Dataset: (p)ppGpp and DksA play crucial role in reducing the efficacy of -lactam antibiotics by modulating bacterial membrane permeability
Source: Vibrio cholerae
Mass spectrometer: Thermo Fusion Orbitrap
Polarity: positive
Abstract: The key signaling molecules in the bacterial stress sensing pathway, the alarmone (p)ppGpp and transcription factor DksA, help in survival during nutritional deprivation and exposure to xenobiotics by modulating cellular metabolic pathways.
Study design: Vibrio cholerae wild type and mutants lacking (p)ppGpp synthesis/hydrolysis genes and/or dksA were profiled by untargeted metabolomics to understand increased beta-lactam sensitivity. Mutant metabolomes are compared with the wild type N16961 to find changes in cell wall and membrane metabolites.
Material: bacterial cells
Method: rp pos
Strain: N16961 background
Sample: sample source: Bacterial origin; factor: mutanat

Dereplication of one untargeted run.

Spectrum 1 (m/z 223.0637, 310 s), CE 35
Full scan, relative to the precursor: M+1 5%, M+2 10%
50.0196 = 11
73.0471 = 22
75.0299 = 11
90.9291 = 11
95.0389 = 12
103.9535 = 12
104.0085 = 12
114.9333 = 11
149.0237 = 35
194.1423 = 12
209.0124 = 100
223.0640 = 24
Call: Not annotated.

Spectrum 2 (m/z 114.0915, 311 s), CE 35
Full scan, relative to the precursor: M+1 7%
55.0181 = 2 (C3H3O+ (loss of C3H9N))
55.0546 = 7 (C4H7+ (loss of C2H5NO))
67.0544 = 2 (C5H7+ (loss of CH5NO))
68.0497 = 3 (C4H6N+ (loss of C2H6O))
69.0703 = 13 (C5H9+ (loss of CH3NO))
79.0546 = 13 (C6H7+ (loss of H2O + NH3))
86.0968 = 1 (C5H12N+ (loss of CO))
95.0496 = 2
96.0812 = 9 (C6H10N+ (loss of H2O))
97.0652 = 2 (C6H9O+ (loss of NH3))
114.0918 = 100 (C6H12NO+ (precursor))
Call: The ion is C6H12NO+. Confidence 1.00.

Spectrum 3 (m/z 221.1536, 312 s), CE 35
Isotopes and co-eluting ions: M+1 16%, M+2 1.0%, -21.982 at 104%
55.0546 = 37 (C4H7+)
57.0702 = 100 (C4H9+)
67.0546 = 38 (C5H7+)
69.0701 = 31 (C5H9+)
81.0702 = 45 (C6H9+)
83.0860 = 41 (C6H11+)
91.0547 = 32 (C7H7+)
93.0702 = 24 (C7H9+)
105.0702 = 25 (C8H9+)
107.0862 = 40 (C8H11+)
109.0650 = 19 (C7H9O+)
109.1017 = 84 (C8H13+)
111.0809 = 71 (C7H11O+)
119.0860 = 38 (C9H11+)
121.0653 = 47 (C8H9O+)
133.1014 = 28 (C10H13+ (loss of C4H8O2))
137.0965 = 70 (C9H13O+ (loss of C5H8O))
153.0916 = 35 (C9H13O2+ (loss of C5H8))
165.0916 = 36 (C10H13O2+ (loss of C4H8))
175.1487 = 50 (C13H19+ (loss of CH2O2))
193.1594 = 81 (C13H21O+ (loss of CO))
221.1542 = 34 (C14H21O2+ (precursor))
Call: The ion is C14H21O2+. Confidence 1.00.

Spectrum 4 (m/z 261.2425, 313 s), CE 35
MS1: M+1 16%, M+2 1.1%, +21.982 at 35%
57.0703 = 36 (C4H9+)
59.0495 = 100 (C3H7O+)
71.0860 = 28 (C5H11+)
82.0113 = 2
83.0857 = 2
85.1017 = 19 (C6H13+)
103.0759 = 31 (C5H11O2+)
118.1064 = 2
121.0864 = 3
131.9259 = 2
181.9579 = 2
229.9932 = 2
Call: Ion C15H33O3+, likely [M+H]+ of C15H32O3; structure open. Likely class: Organooxygen compounds. Confidence 0.97.
Ranked candidates for C15H32O3 [M+H]+: 1-[2-(2-methoxyethoxy)ethoxy]decane, CCCCCCCCCCOCCOCCOC 0.45; other 0.55

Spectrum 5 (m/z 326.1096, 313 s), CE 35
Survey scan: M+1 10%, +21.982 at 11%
51.9876 = 2
60.9219 = 2
135.0306 = 3
152.0573 = 100 (C5H6N5O+)
195.1099 = 3
Call: Ion formula probably C12H16N5O6+. Confidence 0.70.
Ranked candidates for C12H15N5O6 [M+H]+: CC(=O)Nc1nc2c(ncn2C2OC(CO)C(O)C2O)c(=O)[nH]1 0.35; other 0.65
